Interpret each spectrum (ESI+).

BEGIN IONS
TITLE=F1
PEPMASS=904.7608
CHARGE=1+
81.0695 284 C6H9+
93.0694 132 C7H9+
95.0850 353 C7H11+
109.1006 253 C8H13+
121.1004 169 C9H13+
123.1161 166 C9H15+
135.1160 199 C10H15+
146.9809 141
147.1158 138 C11H15+
149.1315 163 C11H17+
261.2193 252 C18H29O+
277.2142 585 C18H29O2+
279.2296 299 C18H31O2+
295.2249 191 C18H31O3+
313.2715 354 C19H37O3+
337.2712 248 C21H37O3+
467.3692 174 C28H51O5+
491.3698 146 C30H51O5+
573.4844 172 C37H65O4+
575.4996 999 C37H67O4+
589.4786 289 C37H65O5+
591.4942 530 C37H67O5+
607.4890 285 C37H67O6+
613.4780 321
631.4887 440 C39H67O6+
653.5436 382
777.5350 248
836.6079 308
END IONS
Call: Best ion formula, uncertain: C55H102NO8+. tR 12.9 min. Collision energy 27.

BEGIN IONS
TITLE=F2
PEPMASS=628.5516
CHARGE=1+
81.0694 46 C6H9+
83.0851 46 C6H11+
85.1008 35
89.0592 38
95.0851 95 C7H11+
97.1007 34
109.1006 89 C8H13+
111.1161 23
123.1160 31
127.1109 58 C8H15O+
133.0851 36
137.1315 21
155.1420 23
183.1730 86 C12H23O+
211.2039 57 C14H27O+
239.2354 80 C16H31O+
327.2505 30
355.2817 999 C21H39O4+
383.3129 555 C23H43O4+
411.3439 532 C25H47O4+
439.3749 154 C27H51O4+
467.4062 319 C29H55O4+
495.4362 51 C31H59O4+
523.4687 122 C33H63O4+
551.4998 146 C35H67O4+ loss of C2H7NO2
593.5360 34
610.6003 107
END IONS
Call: Lipid: TG 34:0 (C37H70O6, [M+NH4]+). tR 12.9 min. Collision energy 27.

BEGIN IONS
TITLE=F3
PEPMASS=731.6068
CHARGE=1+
86.0960 26
184.0720 999 C5H15NO4P+
END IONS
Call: sphingomyelin; SM 36:1;O2; C41H83N2O6P; [M+H]+. tR 13.0 min. Collision energy 27.

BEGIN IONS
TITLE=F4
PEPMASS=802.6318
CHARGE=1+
86.0960 28
184.0721 999 C5H15NO4P+
185.0754 67
END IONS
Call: Lipid PC 37:1 (C45H88NO8P, [M+H]+); chains and positions are not fixed. tR 12.9 min. Collision energy 27.

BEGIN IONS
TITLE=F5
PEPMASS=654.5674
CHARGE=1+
81.0694 50 C6H9+
83.0850 37
95.0850 83 C7H11+
97.1006 40 C7H13+
109.1006 56 C8H13+
111.1162 24
121.1003 29
123.1160 37
135.1159 25
137.1314 22
239.2352 77 C16H31O+
247.2401 25
265.2506 80 C18H33O+
283.2613 27
311.2919 25
355.2816 999 C21H39O4+
381.2971 846 C23H41O4+
383.3123 47 C23H43O4+
409.3283 53 C25H45O4+
549.4839 61 C35H65O4+
577.5148 319 C37H69O4+ loss of C2H7NO2
619.5530 33
END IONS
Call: C39H76NO6+; most likely C39H72O6 as [M+NH4]+. No structure assigned. Likely class: Glycerolipids. tR 13.0 min. Collision energy 27.

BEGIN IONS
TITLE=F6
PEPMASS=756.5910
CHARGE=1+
81.0694 42 C6H9+
83.0851 22
95.0850 57 C7H11+
97.1006 25
109.1005 38
121.1004 29
123.1161 26
135.1160 27
184.0720 98 C5H15NO4P+
263.2350 24
322.3443 75 C22H44N+
335.3284 59 C23H43O+
337.2711 999 C21H37O3+
420.3206 292 C22H47NO4P+
615.5664 40 C41H75O3+
620.5263 38
END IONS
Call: The ion is C43H83NO7P+. Likely class: Glycerophospholipids. tR 13.0 min. Collision energy 27.

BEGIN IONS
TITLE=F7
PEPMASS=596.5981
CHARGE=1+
208.2044 5
209.2079 5
228.2307 10 C14H30NO+
238.2516 10 C16H32N+
256.2616 26 C16H34NO+
274.2719 9 C16H36NO2+
283.2611 52 C18H35O2+
311.2922 145 C20H39O2+
312.3238 195 C20H42NO+
330.3341 8 C20H44NO2+
340.3549 78 C22H46NO+
368.3853 6
560.5737 7
578.5832 130 C38H76NO2+ loss of H2O
596.5936 999 C38H78NO3+ (precursor)
END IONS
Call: The ion is C38H78NO3+. tR 12.9 min. Collision energy 27.

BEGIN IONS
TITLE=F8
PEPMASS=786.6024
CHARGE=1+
86.0960 29
184.0722 999 C5H15NO4P+
END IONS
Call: The ion is C44H85NO8P+. Likely class: Glycerophospholipids. tR 12.9 min. Collision energy 27.

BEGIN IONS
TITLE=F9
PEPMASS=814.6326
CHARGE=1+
86.0960 28
184.0721 999 C5H15NO4P+
END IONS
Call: C46H89NO8P+; most likely C46H88NO8P as [M+H]+. No structure assigned. Likely class: Glycerophospholipids. tR 12.9 min. Collision energy 27.

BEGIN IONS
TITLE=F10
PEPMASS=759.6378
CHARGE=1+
86.0960 28
184.0721 999 C5H15NO4P+
END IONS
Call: sphingomyelin; SM 38:1;O2; C43H87N2O6P; [M+H]+. Only the total of carbons and double bonds is known. tR 12.9 min. Collision energy 27.

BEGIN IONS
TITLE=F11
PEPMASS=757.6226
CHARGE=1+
86.0960 26
95.0851 20
184.0721 999 C5H15NO4P+
337.2714 205 C21H37O3+
338.2748 186
420.3210 51 C22H47NO4P+
421.3243 60
END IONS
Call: C43H86N2O6P+; most likely C43H85N2O6P as [M+H]+. No structure assigned. Likely class: Sphingolipids. tR 12.9 min. Collision energy 27.

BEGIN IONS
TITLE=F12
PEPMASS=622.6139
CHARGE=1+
88.0753 9
236.2353 7
237.2391 7
311.2922 199 C20H39O2+
335.2564 7
338.3393 263 C22H44NO+
356.3495 9
604.5967 6
622.6089 999 C40H80NO3+ (precursor)
END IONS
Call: The ion is C40H80NO3+. Likely class: Fatty Acyls. tR 12.9 min. Collision energy 27.

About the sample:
Species: Helicoverpa armigera
Mass spectrometer: Thermo Fusion Tribrid Orbitrap
Method: positive mode
Treatment: artificial diet with rCanPI-7 protease inhibitor
Material: whole larvae
Time: early response (0.5-6 h)
Medium: artificial diet
Sample: sample source: Early
Data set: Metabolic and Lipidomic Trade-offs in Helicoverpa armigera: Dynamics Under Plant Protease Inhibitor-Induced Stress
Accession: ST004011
